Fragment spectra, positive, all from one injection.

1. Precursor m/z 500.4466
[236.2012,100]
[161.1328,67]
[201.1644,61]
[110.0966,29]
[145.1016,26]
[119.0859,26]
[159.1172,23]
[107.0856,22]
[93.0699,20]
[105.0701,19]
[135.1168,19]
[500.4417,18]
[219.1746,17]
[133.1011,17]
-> The ion is C33H58NO2+. It comes off at 12.7 min.
Peaks:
500.4417 precursor
236.2012 C15H26NO+
219.1746 C15H23O+
201.1644 C15H21+
161.1328 C12H17+
159.1172 C12H15+
145.1016 C11H13+
135.1168 C10H15+
133.1011 C10H13+
119.0859 C9H11+
110.0966 C7H12N+
107.0856 C8H11+
105.0701 C8H9+
93.0699 C7H9+

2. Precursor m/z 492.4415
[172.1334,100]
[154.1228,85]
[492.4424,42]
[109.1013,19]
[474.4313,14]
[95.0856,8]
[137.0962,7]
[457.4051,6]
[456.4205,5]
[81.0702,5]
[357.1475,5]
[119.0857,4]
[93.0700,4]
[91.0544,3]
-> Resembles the [M+H]+ spectrum of FA 22:1 amide of gamma-aminobutyric acid (m/z 424.3785); the precursor differs by +C5H8. Ion C31H58NO3+, neutral C31H57NO3. The link is tentative. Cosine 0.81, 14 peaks. It comes off at 12.7 min.
Peaks:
492.4424 precursor
172.1334 C9H18NO2+
154.1228 C9H16NO+
109.1013 C8H13+
95.0856 C7H11+
93.0700 C7H9+
81.0702 C6H9+

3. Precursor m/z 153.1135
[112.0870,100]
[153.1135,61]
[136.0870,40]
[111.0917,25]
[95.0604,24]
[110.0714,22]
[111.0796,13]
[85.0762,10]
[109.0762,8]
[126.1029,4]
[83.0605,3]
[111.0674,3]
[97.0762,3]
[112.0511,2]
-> The ion is C7H13N4+. It comes off at 12.8 min.
Peaks:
153.1135 precursor
136.0870 C7H10N3+ (NH3 lost)
112.0870 C5H10N3+ (C2H3N lost)
111.0917 C6H11N2+ (CH2N2 lost)
110.0714 C5H8N3+ (C2H5N lost)
109.0762 C6H9N2+ (CH4N2 lost)
95.0604 C5H7N2+ (C2H6N2 lost)
85.0762 C4H9N2+ (C3H4N2 lost)

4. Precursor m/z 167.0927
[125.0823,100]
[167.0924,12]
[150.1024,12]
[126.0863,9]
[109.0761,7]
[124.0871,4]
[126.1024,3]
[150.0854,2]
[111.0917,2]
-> Ion C7H11N4O+, likely [M+H]+ of C7H10N4O; structure open. Class: Organonitrogen compounds. It comes off at 12.9 min.
Candidates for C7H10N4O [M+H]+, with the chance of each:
CC(=O)Nc1nc(C)nc(C)n1 (in silico): 0.06
CC(=O)Nc1nnc(C)c(C)n1 (in silico): 0.05
N-[6-(methylamino)pyrimidin-4-yl]acetamide, CNc1cc(NC(C)=O)ncn1: 0.04
none of these: 0.85
Peaks:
167.0924 precursor
125.0823 C5H9N4+ (C2H2O lost)
124.0871 C6H10N3+ (HNCO lost)
109.0761 C6H9N2+ (CH2N2O lost)

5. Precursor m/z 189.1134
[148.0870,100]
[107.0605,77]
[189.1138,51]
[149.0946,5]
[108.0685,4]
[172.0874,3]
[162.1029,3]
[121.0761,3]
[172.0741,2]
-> The ion is C10H13N4+. It comes off at 12.9 min.
Peaks:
189.1138 precursor
148.0870 C8H10N3+ (C2H3N lost)
107.0605 C6H7N2+ (C4H6N2 lost)

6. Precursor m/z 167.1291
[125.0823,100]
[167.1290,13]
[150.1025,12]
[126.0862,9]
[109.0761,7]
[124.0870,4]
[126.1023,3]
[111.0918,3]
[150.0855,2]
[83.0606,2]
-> Ion C8H15N4+, likely [M+H]+ of C8H14N4; structure open. It comes off at 12.9 min.
Peaks:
167.1290 precursor
150.1025 C8H12N3+ (NH3 lost)
125.0823 C5H9N4+ (C3H6 lost)
109.0761 C6H9N2+ (C2H6N2 lost)

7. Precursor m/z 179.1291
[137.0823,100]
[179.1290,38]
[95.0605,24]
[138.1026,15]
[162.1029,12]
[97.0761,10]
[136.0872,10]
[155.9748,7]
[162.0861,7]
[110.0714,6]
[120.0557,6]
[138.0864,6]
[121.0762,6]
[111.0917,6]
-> The ion is C9H15N4+. It comes off at 12.9 min.
Peaks:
179.1290 precursor
162.1029 C9H12N3+ (NH3 lost)
138.1026 C7H12N3+ (C2H3N lost)
137.0823 C6H9N4+ (C3H6 lost)
136.0872 C7H10N3+ (C2H5N lost)
121.0762 C7H9N2+ (C2H6N2 lost)
120.0557 C6H6N3+ (C3H9N lost)
111.0917 C6H11N2+ (C3H4N2 lost)
110.0714 C5H8N3+ (C4H7N lost)
97.0761 C5H9N2+ (C4H6N2 lost)
95.0605 C5H7N2+ (C4H8N2 lost)

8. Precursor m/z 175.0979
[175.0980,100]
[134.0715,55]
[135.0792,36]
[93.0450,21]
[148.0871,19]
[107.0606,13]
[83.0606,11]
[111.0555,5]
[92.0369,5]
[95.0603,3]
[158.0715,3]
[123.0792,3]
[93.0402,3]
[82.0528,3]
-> The ion is C9H11N4+. It comes off at 13.0 min.
Peaks:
175.0980 precursor
158.0715 C9H8N3+ (NH3 lost)
148.0871 C8H10N3+ (HCN lost)
135.0792 C7H9N3+•
134.0715 C7H8N3+ (C2H3N lost)
107.0606 C6H7N2+ (C3H4N2 lost)
95.0603 C5H7N2+ (C4H4N2 lost)
93.0450 C5H5N2+ (C4H6N2 lost)
83.0606 C4H7N2+ (C5H4N2 lost)

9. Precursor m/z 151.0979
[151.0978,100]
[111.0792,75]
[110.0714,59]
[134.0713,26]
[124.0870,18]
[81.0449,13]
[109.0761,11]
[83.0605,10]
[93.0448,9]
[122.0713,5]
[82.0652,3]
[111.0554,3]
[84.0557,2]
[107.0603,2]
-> The ion is C7H11N4+. It comes off at 13.0 min.
Peaks:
151.0978 precursor
134.0713 C7H8N3+ (NH3 lost)
124.0870 C6H10N3+ (HCN lost)
122.0713 C6H8N3+ (CH3N lost)
110.0714 C5H8N3+ (C2H3N lost)
109.0761 C6H9N2+ (CH2N2 lost)
93.0448 C5H5N2+ (C2H6N2 lost)
83.0605 C4H7N2+ (C3H4N2 lost)
81.0449 C4H5N2+ (C3H6N2 lost)

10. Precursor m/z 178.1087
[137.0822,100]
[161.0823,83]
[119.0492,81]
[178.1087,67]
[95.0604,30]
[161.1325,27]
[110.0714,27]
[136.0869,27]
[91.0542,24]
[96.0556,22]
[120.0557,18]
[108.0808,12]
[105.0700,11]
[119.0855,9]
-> The ion is C8H12N5+. It comes off at 13.1 min.
Peaks:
178.1087 precursor
161.0823 C8H9N4+ (NH3 lost)
137.0822 C6H9N4+ (C2H3N lost)
136.0869 C7H10N3+ (CH2N2 lost)
120.0557 C6H6N3+ (C2H6N2 lost)
110.0714 C5H8N3+ (C3H4N2 lost)
96.0556 C4H6N3+ (C4H6N2 lost)
95.0604 C5H7N2+ (C3H5N3 lost)

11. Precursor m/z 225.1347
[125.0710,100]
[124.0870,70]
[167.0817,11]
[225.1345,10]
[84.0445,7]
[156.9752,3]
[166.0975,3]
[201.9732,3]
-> The ion is C10H17N4O2+. This ion alone may not settle the call. It comes off at 13.1 min.
Peaks:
225.1345 precursor
167.0817 C8H11N2O2+ (C2H6N2 lost)
125.0710 C6H9N2O+ (C4H8N2O lost)
124.0870 C6H10N3+ (C4H7NO2 lost)
84.0445 C4H6NO+ (C6H11N3O lost)

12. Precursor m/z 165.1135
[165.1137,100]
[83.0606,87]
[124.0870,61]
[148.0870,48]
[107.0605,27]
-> The ion is C8H13N4+. It comes off at 13.1 min.
Peaks:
165.1137 precursor
148.0870 C8H10N3+ (NH3 lost)
124.0870 C6H10N3+ (C2H3N lost)
107.0605 C6H7N2+ (C2H6N2 lost)
83.0606 C4H7N2+ (C4H6N2 lost)

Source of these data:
Source given for the study: environmental samples
MS platform: Q Exactive
Study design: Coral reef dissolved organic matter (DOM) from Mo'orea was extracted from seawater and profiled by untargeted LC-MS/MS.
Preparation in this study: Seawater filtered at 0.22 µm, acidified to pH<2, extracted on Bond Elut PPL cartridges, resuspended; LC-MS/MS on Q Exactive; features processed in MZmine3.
Material: seawater DOM (PPL extract)
Setting: coral reef, Mo'orea
Method: Q Exactive LC-MS/MS, PPL extract
Study: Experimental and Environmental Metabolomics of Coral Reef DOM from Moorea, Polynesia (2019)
